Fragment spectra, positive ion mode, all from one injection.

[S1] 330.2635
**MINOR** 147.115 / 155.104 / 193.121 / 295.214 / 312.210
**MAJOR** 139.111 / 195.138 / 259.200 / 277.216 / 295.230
C18H36NO4+; most likely C18H32O4 as [M+NH4]+. No structure assigned. Estimated probability 0.94. tR 1161 s.
Peak assignments: 295.230 = C18H31O3+ loss of H2O + NH3 | 277.216 = C18H29O2+ loss of 2 H2O + NH3 | 147.115 = C11H15+ | 139.111 = C9H15O+

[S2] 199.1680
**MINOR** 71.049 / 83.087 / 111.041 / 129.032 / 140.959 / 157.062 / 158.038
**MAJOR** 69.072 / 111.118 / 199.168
Composition C12H23O2+; not identified further. Estimated probability 0.92. tR 1164 s.
Peak assignments: 199.168 = C12H23O2+ (precursor) | 111.118 = C8H15+ loss of C4H8O2 | 83.087 = C6H11+ | 71.049 = C4H7O+

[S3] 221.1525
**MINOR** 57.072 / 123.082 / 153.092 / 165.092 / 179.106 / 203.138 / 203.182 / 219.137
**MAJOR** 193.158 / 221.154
C14H21O2+; most likely C14H20O2 as [M+H]+. No structure assigned. Estimated probability 0.92. tR 1165 s.
Chance of each structure for C14H20O2 [M+H]+: 2,6-Di-tert-butyl-1,4-benzoquinone, CC(C)(C)C1=CC(=O)C=C(C(C)(C)C)C1=O (0.14) | 3,5-Di-tert-butyl-o-benzoquinone, CC(C)(C)C1=CC(=O)C(=O)C(C(C)(C)C)=C1 (0.11) | CC(C)(C)C1=CC(=O)C(C(C)(C)C)=CC1=O (0.05) | not listed (0.70)
Peak assignments: 221.154 = C14H21O2+ (precursor) | 193.158 = C13H21O+ loss of CO | 179.106 = C11H15O2+ loss of C3H6 | 165.092 = C10H13O2+ loss of C4H8 | 153.092 = C9H13O2+ loss of C5H8 | 123.082 = C8H11O+ loss of C6H10O | 57.072 = C4H9+

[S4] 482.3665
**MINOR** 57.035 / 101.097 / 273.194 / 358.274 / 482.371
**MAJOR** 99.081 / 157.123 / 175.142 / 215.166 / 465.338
C24H52NO8+; most likely C24H48O8 as [M+NH4]+. No structure assigned. Likely class: Organooxygen compounds. Estimated probability 0.96. tR 1165 s.
Chance of each structure for C24H48O8 [M+NH4]+: C=CCOCC(C)OCC(C)OCC(C)OCC(C)OCC(C)OCC(C)OCC(C)O (in silico) (0.17) | C=CCOC(C)COC(C)COC(C)COC(C)COC(C)COC(C)COC(C)CO (in silico) (0.03) | not listed (0.80)
Peak assignments: 482.371 = C24H52NO8+ (precursor) | 465.338 = C24H49O8+ loss of NH3 | 215.166 = C12H23O3+ | 157.123 = C9H17O2+ | 101.097 = C6H13O+ | 99.081 = C6H11O+

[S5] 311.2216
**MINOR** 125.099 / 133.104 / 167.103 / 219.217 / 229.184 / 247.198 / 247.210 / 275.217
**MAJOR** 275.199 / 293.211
C18H31O4+; most likely C18H30O4 as [M+H]+. No structure assigned. Estimated probability 0.93. tR 1168 s.
Peak assignments: 293.211 = C18H29O3+ loss of H2O | 275.199 = C18H27O2+ loss of 2 H2O

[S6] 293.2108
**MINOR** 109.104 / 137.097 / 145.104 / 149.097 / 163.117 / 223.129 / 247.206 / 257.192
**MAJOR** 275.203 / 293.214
Composition C18H29O3+; not identified further. Estimated probability 1.00. tR 1175 s.
Peak assignments: 293.214 = C18H29O3+ (precursor) | 275.203 = C18H27O2+ loss of H2O | 257.192 = C18H25O+ loss of 2 H2O | 247.206 = C17H27O+ loss of CH2O2 | 149.097 = C10H13O+ | 137.097 = C9H13O+

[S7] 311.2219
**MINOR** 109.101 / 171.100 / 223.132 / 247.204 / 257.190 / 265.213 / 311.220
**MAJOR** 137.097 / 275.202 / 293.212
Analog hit: FA 18:2;O | [M+H]+ | delta +13.9793 | +O -H2. Likely C18H30O4, observed as [M+H]+. The link is tentative. tR 1175 s.
Peak assignments: 311.220 = C18H31O4+ (precursor) | 293.212 = C18H29O3+ loss of H2O | 275.202 = C18H27O2+ loss of 2 H2O | 257.190 = C18H25O+ loss of 3 H2O | 247.204 = C17H27O+ loss of CH2O2 + H2O | 223.132 = C13H19O3+ loss of C5H12O | 137.097 = C9H13O+ | 109.101 = C8H13+

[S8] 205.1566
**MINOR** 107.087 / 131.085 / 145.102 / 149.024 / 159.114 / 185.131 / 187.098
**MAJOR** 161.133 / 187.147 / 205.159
Composition C14H21O+; not identified further. Estimated probability 0.99. tR 1186 s.
Peak assignments: 205.159 = C14H21O+ (precursor) | 187.147 = C14H19+ loss of H2O | 161.133 = C12H17+ loss of C2H4O | 145.102 = C11H13+ loss of C3H8O | 131.085 = C10H11+ loss of C4H10O | 107.087 = C8H11+ loss of C6H10O

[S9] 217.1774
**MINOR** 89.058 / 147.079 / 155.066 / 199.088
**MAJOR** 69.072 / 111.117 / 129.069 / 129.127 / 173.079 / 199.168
C12H25O3+; most likely C12H24O3 as [M+H]+. No structure assigned. Estimated probability 0.94. tR 1186 s.
Chance of each structure for C12H24O3 [M+H]+: CC(C)C(=O)OCC(C)(C)C(O)C(C)C (0.20) | 3-hydroxy-2,4,4-trimethylpentyl 2-methylpropanoate, CC(C)C(=O)OCC(C)C(O)C(C)(C)C (0.03) | Propanoic acid, 2-methyl-, 2-ethyl-3-hydroxyhexyl ester, CCCC(O)C(CC)COC(=O)C(C)C (0.03) | not listed (0.74)
Peak assignments: 199.168 = C12H23O2+ loss of H2O | 129.127 = C8H17O+ loss of C4H8O2 | 111.117 = C8H15+ | 69.072 = C5H9+

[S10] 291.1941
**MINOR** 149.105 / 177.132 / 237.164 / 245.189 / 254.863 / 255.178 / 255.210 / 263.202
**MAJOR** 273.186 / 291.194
Composition C18H27O3+; not identified further. Estimated probability 0.98. tR 1188 s.
Chance of each structure: oxabolone, CC12CCC3C4CCC(=O)C(O)=C4CCC3C1CCC2O as [M+H]+ (0.21) | CC1(CCC(=O)O)C(=O)CCC2C1CCC1(C)C(O)CCC21 as [M+H-H2O]+ (0.03) | not listed (0.76)
Peak assignments: 291.194 = C18H27O3+ (precursor) | 273.186 = C18H25O2+ loss of H2O | 263.202 = C17H27O2+ loss of CO | 245.189 = C17H25O+ loss of CH2O2 | 237.164 = C18H21+ loss of 3 H2O

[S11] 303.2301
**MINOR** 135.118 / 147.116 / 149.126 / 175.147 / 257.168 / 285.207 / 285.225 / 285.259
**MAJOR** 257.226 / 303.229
C20H31O2+; most likely C20H30O2 as [M+H]+. No structure assigned. Likely class: Prenol lipids. Estimated probability 0.93. tR 1190 s.
Peak assignments: 303.229 = C20H31O2+ (precursor) | 257.226 = C19H29+ loss of CH2O2 | 135.118 = C10H15+

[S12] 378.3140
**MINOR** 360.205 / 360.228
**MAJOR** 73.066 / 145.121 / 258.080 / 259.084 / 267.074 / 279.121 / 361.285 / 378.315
Unknown. tR 1205 s.

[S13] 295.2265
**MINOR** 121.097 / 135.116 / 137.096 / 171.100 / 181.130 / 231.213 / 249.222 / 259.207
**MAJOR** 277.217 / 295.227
Composition C18H31O3+; not identified further. Estimated probability 1.00. tR 1211 s.
Peak assignments: 295.227 = C18H31O3+ (precursor) | 277.217 = C18H29O2+ loss of H2O | 259.207 = C18H27O+ loss of 2 H2O | 249.222 = C17H29O+ loss of CH2O2 | 231.213 = C17H27+ loss of CH2O2 + H2O | 171.100 = C9H15O3+ | 137.096 = C9H13O+ | 135.116 = C10H15+

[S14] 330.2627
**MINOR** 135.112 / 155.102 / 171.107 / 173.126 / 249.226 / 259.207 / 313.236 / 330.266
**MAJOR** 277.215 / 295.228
C18H36NO4+; most likely C18H32O4 as [M+NH4]+. No structure assigned. Estimated probability 0.97. tR 1211 s.
Peak assignments: 330.266 = C18H36NO4+ (precursor) | 313.236 = C18H33O4+ loss of NH3 | 295.228 = C18H31O3+ loss of H2O + NH3 | 277.215 = C18H29O2+ loss of 2 H2O + NH3 | 259.207 = C18H27O+ loss of H9NO3

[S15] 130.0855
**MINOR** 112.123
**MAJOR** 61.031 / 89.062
Composition C6H12NO2+; not identified further. Estimated probability 1.00. tR 1212 s.
Peak assignments: 89.062 = C4H9O2+ loss of C2H3N

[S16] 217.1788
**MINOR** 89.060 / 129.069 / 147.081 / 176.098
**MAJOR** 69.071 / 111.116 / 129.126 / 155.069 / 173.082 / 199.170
C12H25O3+; most likely C12H24O3 as [M+H]+. No structure assigned. Estimated probability 0.93. tR 1216 s.
Chance of each structure for C12H24O3 [M+H]+: CC(C)C(=O)OCC(C)(C)C(O)C(C)C (0.19) | 3-hydroxy-2,4,4-trimethylpentyl 2-methylpropanoate, CC(C)C(=O)OCC(C)C(O)C(C)(C)C (0.03) | Propanoic acid, 2-methyl-, 2-ethyl-3-hydroxyhexyl ester, CCCC(O)C(CC)COC(=O)C(C)C (0.03) | not listed (0.75)
Peak assignments: 199.170 = C12H23O2+ loss of H2O | 129.126 = C8H17O+ loss of C4H8O2 | 111.116 = C8H15+ | 69.071 = C5H9+

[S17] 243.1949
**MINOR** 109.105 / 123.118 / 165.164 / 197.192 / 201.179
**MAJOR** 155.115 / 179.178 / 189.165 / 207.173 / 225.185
C14H27O3+; most likely C14H26O3 as [M+H]+. No structure assigned. Estimated probability 0.91. tR 1217 s.
Peak assignments: 225.185 = C14H25O2+ loss of H2O | 207.173 = C14H23O+ loss of 2 H2O | 197.192 = C13H25O+ loss of CH2O2 | 189.165 = C14H21+ loss of 3 H2O | 179.178 = C13H23+ loss of CH2O2 + H2O | 165.164 = C12H21+ loss of C2H6O3 | 123.118 = C9H15+

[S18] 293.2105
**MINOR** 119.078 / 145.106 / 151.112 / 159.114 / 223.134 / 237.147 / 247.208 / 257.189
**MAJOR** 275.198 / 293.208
C18H29O3+; most likely C18H28O3 as [M+H]+. No structure assigned. Estimated probability 0.94. tR 1217 s.
Peak assignments: 293.208 = C18H29O3+ (precursor) | 275.198 = C18H27O2+ loss of H2O | 257.189 = C18H25O+ loss of 2 H2O | 247.208 = C17H27O+ loss of CH2O2 | 237.147 = C14H21O3+ loss of C4H8 | 223.134 = C13H19O3+ loss of C5H10 | 151.112 = C10H15O+

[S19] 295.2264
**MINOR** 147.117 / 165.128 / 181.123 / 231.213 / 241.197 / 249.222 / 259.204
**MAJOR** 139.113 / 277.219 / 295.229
Composition C18H31O3+; not identified further. Estimated probability 1.00. tR 1220 s.
Peak assignments: 295.229 = C18H31O3+ (precursor) | 277.219 = C18H29O2+ loss of H2O | 259.204 = C18H27O+ loss of 2 H2O | 249.222 = C17H29O+ loss of CH2O2 | 231.213 = C17H27+ loss of CH2O2 + H2O | 165.128 = C11H17O+ | 139.113 = C9H15O+

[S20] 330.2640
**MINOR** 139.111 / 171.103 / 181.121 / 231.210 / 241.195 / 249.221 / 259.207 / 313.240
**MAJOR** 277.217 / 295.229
Composition C18H36NO4+; not identified further. Estimated probability 1.00. tR 1221 s.
Peak assignments: 313.240 = C18H33O4+ loss of NH3 | 295.229 = C18H31O3+ loss of H2O + NH3 | 277.217 = C18H29O2+ loss of 2 H2O + NH3 | 259.207 = C18H27O+ loss of H9NO3 | 171.103 = C9H15O3+ | 139.111 = C9H15O+

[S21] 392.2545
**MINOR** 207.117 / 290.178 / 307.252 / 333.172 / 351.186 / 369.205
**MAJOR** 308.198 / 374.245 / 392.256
C21H34N3O4+; most likely C21H33N3O4 as [M+H]+. No structure assigned. Likely class: Benzene and substituted derivatives. Estimated probability 0.97. tR 1221 s.
Chance of each structure for C21H33N3O4 [M+H]+: CC(C)(C)C(=O)Nc1cc(NC(=O)C(C)(C)C)c(O)c(NC(=O)C(C)(C)C)c1 (in silico) (0.04) | CC(C)CC(=O)Nc1cc(NC(=O)CC(C)C)c(O)c(NC(=O)CC(C)C)c1 (in silico) (0.04) | CCCCC(=O)Nc1cc(NC(=O)CCCC)c(O)c(NC(=O)CCCC)c1 (in silico) (0.03) | not listed (0.89)
Peak assignments: 392.256 = C21H34N3O4+ (precursor) | 374.245 = C21H32N3O3+ loss of H2O | 207.117 = C16H15+

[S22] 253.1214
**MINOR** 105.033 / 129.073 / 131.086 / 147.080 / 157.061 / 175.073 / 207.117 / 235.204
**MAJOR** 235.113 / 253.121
C17H17O2+; most likely C17H16O2 as [M+H]+. No structure assigned. Estimated probability 0.97. tR 1227 s.
Chance of each structure for C17H16O2 [M+H]+: 2-methyl-1,4-diphenylbutane-1,4-dione, CC(CC(=O)c1ccccc1)C(=O)c1ccccc1 (0.07) | 1,5-diphenylpentane-1,5-dione, O=C(CCCC(=O)c1ccccc1)c1ccccc1 (0.04) | not listed (0.89)
Peak assignments: 253.121 = C17H17O2+ (precursor) | 235.113 = C17H15O+ loss of H2O | 207.117 = C16H15+ loss of CH2O2 | 147.080 = C10H11O+ | 131.086 = C10H11+ | 105.033 = C7H5O+

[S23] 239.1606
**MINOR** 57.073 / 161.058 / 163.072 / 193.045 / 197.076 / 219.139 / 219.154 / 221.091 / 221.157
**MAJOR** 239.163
No confident match or formula. tR 1230 s.

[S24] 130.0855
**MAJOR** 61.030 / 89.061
Composition C6H12NO2+; not identified further. Estimated probability 1.00. tR 1231 s.
Peak assignments: 89.061 = C4H9O2+ loss of C2H3N | 61.030 = C2H5O2+ loss of C4H7N

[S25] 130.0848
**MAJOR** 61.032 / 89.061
Composition C6H12NO2+; not identified further. Estimated probability 1.00. tR 1234 s.
Peak assignments: 89.061 = C4H9O2+ loss of C2H3N

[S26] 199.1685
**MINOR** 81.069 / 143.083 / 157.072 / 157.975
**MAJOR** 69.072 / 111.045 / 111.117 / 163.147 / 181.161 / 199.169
Composition C12H23O2+; not identified further. Estimated probability 0.92. tR 1235 s.
Peak assignments: 199.169 = C12H23O2+ (precursor) | 181.161 = C12H21O+ loss of H2O | 163.147 = C12H19+ loss of 2 H2O | 111.117 = C8H15+ loss of C4H8O2 | 81.069 = C6H9+

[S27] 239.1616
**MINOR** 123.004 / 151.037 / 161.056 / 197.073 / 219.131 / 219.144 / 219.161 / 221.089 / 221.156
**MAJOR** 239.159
Not annotated. tR 1235 s.

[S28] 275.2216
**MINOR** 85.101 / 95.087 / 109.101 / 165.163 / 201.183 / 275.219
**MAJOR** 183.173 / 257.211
Composition C15H31O4+; not identified further. Likely class: Glycerolipids. Estimated probability 1.00. tR 1235 s.
Peak assignments: 275.219 = C15H31O4+ (precursor) | 257.211 = C15H29O3+ loss of H2O | 201.183 = C12H25O2+ loss of C3H6O2 | 183.173 = C12H23O+ loss of C3H8O3 | 165.163 = C12H21+ | 95.087 = C7H11+

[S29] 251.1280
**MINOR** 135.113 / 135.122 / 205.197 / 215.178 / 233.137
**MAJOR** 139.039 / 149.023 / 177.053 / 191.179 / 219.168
C14H19O4+; most likely C14H18O4 as [M+H]+. No structure assigned. Likely class: Benzene and substituted derivatives. Estimated probability 0.93. tR 1239 s.
Peak assignments: 177.053 = C10H9O3+ loss of C4H10O | 149.023 = C8H5O3+ | 139.039 = C7H7O3+

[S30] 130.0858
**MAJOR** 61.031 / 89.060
Composition C6H12NO2+; not identified further. Estimated probability 1.00. tR 1243 s.
Peak assignments: 89.060 = C4H9O2+ loss of C2H3N

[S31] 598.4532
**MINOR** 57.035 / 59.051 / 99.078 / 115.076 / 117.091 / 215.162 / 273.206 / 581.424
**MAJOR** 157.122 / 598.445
C30H64NO10+; most likely C30H60O10 as [M+NH4]+. No structure assigned. Estimated probability 0.97. tR 1247 s.
Chance of each structure for C30H60O10 [M+NH4]+: C=CCOCC(C)OCC(C)OCC(C)OCC(C)OCC(C)OCC(C)OCC(C)OCC(C)OCC(C)O (in silico) (0.08) | C=CCOC(C)COC(C)COC(C)COC(C)COC(C)COC(C)COC(C)COC(C)COC(C)CO (in silico) (0.08) | not listed (0.84)
Peak assignments: 581.424 = C30H61O10+ loss of NH3 | 273.206 = C15H29O4+ | 215.162 = C12H23O3+ | 157.122 = C9H17O2+ | 117.091 = C6H13O2+ | 115.076 = C6H11O2+ | 59.051 = C3H7O+ | 57.035 = C3H5O+

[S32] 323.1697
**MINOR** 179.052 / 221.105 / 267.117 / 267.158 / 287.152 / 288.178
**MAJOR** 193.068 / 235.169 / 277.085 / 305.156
Not annotated. tR 1283 s.

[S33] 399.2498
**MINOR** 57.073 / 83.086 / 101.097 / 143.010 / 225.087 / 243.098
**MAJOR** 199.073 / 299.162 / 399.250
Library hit: Tri(butoxyethyl)phosphate; C18H39O7P; [M+H]+; CCCCOCCOP(=O)(OCCOCCCC)OCCOCCCC. (Organic phosphoric acids and derivatives). tR 1293 s.
Peak assignments: 399.250 = C18H40O7P+ (precursor) | 299.162 = C12H28O6P+ from *OP(=O)(OCCOCCCC)OCCOCCCC | 243.098 = C8H20O6P+ | 225.087 = C8H18O5P+ | 199.073 = C6H16O5P+ | 143.010 = C2H8O5P+ | 101.097 = C6H13O+ from *CCOCCCC | 83.086 = C6H11+

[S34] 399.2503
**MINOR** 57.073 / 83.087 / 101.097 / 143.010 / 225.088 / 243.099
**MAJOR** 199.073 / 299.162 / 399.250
Level 2: Tri(butoxyethyl)phosphate | C18H39O7P | [M+H]+ | CCCCOCCOP(=O)(OCCOCCCC)OCCOCCCC. Class: Organic acids and derivatives > Organic phosphoric acids and derivatives. tR 1295 s.
Peak assignments: 399.250 = C18H40O7P+ (precursor) | 299.162 = C12H28O6P+ from *OP(=O)(OCCOCCCC)OCCOCCCC | 243.099 = C8H20O6P+ | 225.088 = C8H18O5P+ | 199.073 = C6H16O5P+ | 143.010 = C2H8O5P+ | 101.097 = C6H13O+ from *CCOCCCC | 83.087 = C6H11+

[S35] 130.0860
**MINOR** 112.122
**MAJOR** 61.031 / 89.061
Composition C6H12NO2+; not identified further. Estimated probability 1.00. tR 1303 s.
Peak assignments: 89.061 = C4H9O2+ loss of C2H3N

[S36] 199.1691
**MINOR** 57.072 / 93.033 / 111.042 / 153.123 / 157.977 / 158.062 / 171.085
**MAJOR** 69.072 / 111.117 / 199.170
Composition C12H23O2+; not identified further. Estimated probability 1.00. tR 1305 s.
Peak assignments: 199.170 = C12H23O2+ (precursor) | 111.117 = C8H15+ loss of C4H8O2 | 69.072 = C5H9+

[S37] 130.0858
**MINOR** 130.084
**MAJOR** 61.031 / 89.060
Composition C6H12NO2+; not identified further. Estimated probability 0.98. tR 1306 s.
Peak assignments: 89.060 = C4H9O2+ loss of C2H3N

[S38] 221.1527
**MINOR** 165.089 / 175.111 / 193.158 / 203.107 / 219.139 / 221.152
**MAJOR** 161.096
C14H21O2+; most likely C14H20O2 as [M+H]+. No structure assigned. Estimated probability 0.96. tR 1307 s.
Chance of each structure for C14H20O2 [M+H]+: 2,6-Di-tert-butyl-1,4-benzoquinone, CC(C)(C)C1=CC(=O)C=C(C(C)(C)C)C1=O (0.08) | CC(C)(C)C1=CC(=O)C(C(C)(C)C)=CC1=O (0.04) | not listed (0.88)
Peak assignments: 221.152 = C14H21O2+ (precursor) | 161.096 = C11H13O+ loss of C3H8O

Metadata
Instrument: TripleTOF 5600
Study design: Aspergillus sydowii was grown at optimal (1 M) and saturated (5.13 M) NaCl to study the metabolome under hypersaline stress. Culture supernatants were compared with their matching salt media controls without the fungus.
Preparation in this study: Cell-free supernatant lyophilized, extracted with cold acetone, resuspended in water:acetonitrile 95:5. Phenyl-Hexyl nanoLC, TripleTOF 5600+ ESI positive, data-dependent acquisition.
This injection: material: culture medium; run type: medium control; treatment: 1 M NaCl (optimal); method: TripleTOF 5600+ positive, Phenyl-Hexyl nanoLC
Project: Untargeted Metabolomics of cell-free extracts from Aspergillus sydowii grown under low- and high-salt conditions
